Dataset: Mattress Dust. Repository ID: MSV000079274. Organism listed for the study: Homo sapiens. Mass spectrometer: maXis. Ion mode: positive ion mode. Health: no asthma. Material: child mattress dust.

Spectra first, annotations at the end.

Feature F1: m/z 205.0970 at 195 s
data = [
    (115.0546,40.7,"C9H7+"),
    (117.0573,27.9),
    (118.0652,93.7,"C8H8N+"),
    (130.0652,26.8,"C9H8N+ indolylmethyl (quinolinium)"),
    (132.0804,26.7,"C9H10N+"),
    (142.0653,29.7,"C10H8N+"),
    (143.0725,66.5),
    (144.0802,41.0,"C10H10N+"),
    (146.0596,100.0,"C9H8NO+"),
    (170.0586,33.8,"C11H8NO+")
]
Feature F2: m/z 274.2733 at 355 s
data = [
    (132.0970,3.7),
    (134.1180,8.9,"C6H16NO2+"),
    (186.2194,17.9,"C12H28N+"),
    (187.2220,4.3),
    (274.2733,100.0,"C16H36NO2+ (precursor)")
]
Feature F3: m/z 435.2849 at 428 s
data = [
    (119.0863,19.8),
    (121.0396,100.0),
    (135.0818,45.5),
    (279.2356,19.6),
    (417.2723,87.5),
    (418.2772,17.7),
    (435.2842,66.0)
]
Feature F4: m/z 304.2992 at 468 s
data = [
    (91.0555,20.1,"C7H7+"),
    (92.0581,5.0),
    (212.2364,100.0,"C14H30N+"),
    (213.2386,14.3),
    (304.2984,83.3,"C21H38N+ (precursor)")
]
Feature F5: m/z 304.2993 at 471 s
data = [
    (91.0547,18.0,"C7H7+"),
    (92.0576,4.4),
    (212.2361,100.0,"C14H30N+"),
    (213.2397,9.1),
    (304.2972,85.1,"C21H38N+ (precursor)")
]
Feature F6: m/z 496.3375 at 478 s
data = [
    (104.1066,16.9,"C5H14NO+"),
    (124.9995,4.9,"C2H6O4P+"),
    (184.0724,100.0,"C5H15NO4P+"),
    (185.0775,7.9),
    (258.1083,3.3),
    (313.2737,4.0),
    (478.3275,7.9,"C24H49NO6P+"),
    (496.3366,18.3,"C24H51NO7P+ (precursor)")
]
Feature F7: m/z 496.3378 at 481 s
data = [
    (104.1069,18.9,"C5H14NO+"),
    (124.9998,7.7,"C2H6O4P+"),
    (184.0726,100.0,"C5H15NO4P+"),
    (185.0760,8.5),
    (313.2701,9.5,"C19H37O3+"),
    (331.2154,4.9),
    (496.3372,22.3,"C24H51NO7P+ (precursor)")
]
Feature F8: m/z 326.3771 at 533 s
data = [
    (184.2033,4.0),
    (186.2204,23.1,"C12H28N+"),
    (187.2248,1.0),
    (326.3767,100.0,"C22H48N+ (precursor)")
]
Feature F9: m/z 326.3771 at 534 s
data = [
    (184.2051,2.9,"C12H26N+"),
    (186.2205,23.2,"C12H28N+"),
    (187.2227,2.2),
    (326.3764,100.0,"C22H48N+ (precursor)")
]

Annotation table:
F1 (205.0970): Neutral formula C11H12N2O2 ([M+H]+); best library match Tryptophan, SMILES NC(Cc1c[nH]c2ccccc12)C(=O)O.
F2 (274.2733): Likely formula C16H36NO2 ([M]+, ion C16H36NO2+).
Ranked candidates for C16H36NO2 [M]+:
- 19% decyl-[2-(2-hydroxyethoxy)ethyl]-dimethylazanium, CCCCCCCCCC[N+](C)(C)CCOCCO
- 14% decyl-(2-hydroxy-3-methoxypropyl)-dimethylazanium, CCCCCCCCCC[N+](C)(C)CC(O)COC
- 4% CCCCCCCCCC[N+](C)(C)CCC(O)CO (in silico)
- 63% none of these
F3 (435.2849): Not annotated.
F4 (304.2992): [M]+ of C21H38N: Benzododecinium, CCCCCCCCCCCC[N+](C)(C)Cc1ccccc1, or an isomer much like it. Likely class: Benzene and substituted derivatives.
Ranked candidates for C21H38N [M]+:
- 97% Benzododecinium, CCCCCCCCCCCC[N+](C)(C)Cc1ccccc1
- 3% none of these
F5 (304.2993): [M]+ of C21H38N: Benzododecinium, CCCCCCCCCCCC[N+](C)(C)Cc1ccccc1, or an isomer much like it. Likely class: Benzene and substituted derivatives.
Ranked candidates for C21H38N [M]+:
- 97% Benzododecinium, CCCCCCCCCCCC[N+](C)(C)Cc1ccccc1
- 3% none of these
F6 (496.3375): Level 3: LPC 16:0 | C24H50NO7P | [M+H]+.
F7 (496.3378): Fragments are those of a lysophosphatidylcholine. Mass fits LPC 16:0, C24H50NO7P, as [M+H]+. The spectrum gives chain length, not branching or attachment site.
F8 (326.3771): [M]+ of C22H48N: Didecyl-dimethylammonium, CCCCCCCCCC[N+](C)(C)CCCCCCCCCC, or an isomer much like it. Likely class: Organonitrogen compounds.
Ranked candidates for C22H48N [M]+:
- 96% Didecyl-dimethylammonium, CCCCCCCCCC[N+](C)(C)CCCCCCCCCC
- 4% none of these
F9 (326.3771): [M]+ of C22H48N: Didecyl-dimethylammonium, CCCCCCCCCC[N+](C)(C)CCCCCCCCCC, or an isomer much like it. Likely class: Organonitrogen compounds.
Ranked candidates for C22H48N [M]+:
- 96% Didecyl-dimethylammonium, CCCCCCCCCC[N+](C)(C)CCCCCCCCCC
- 4% none of these
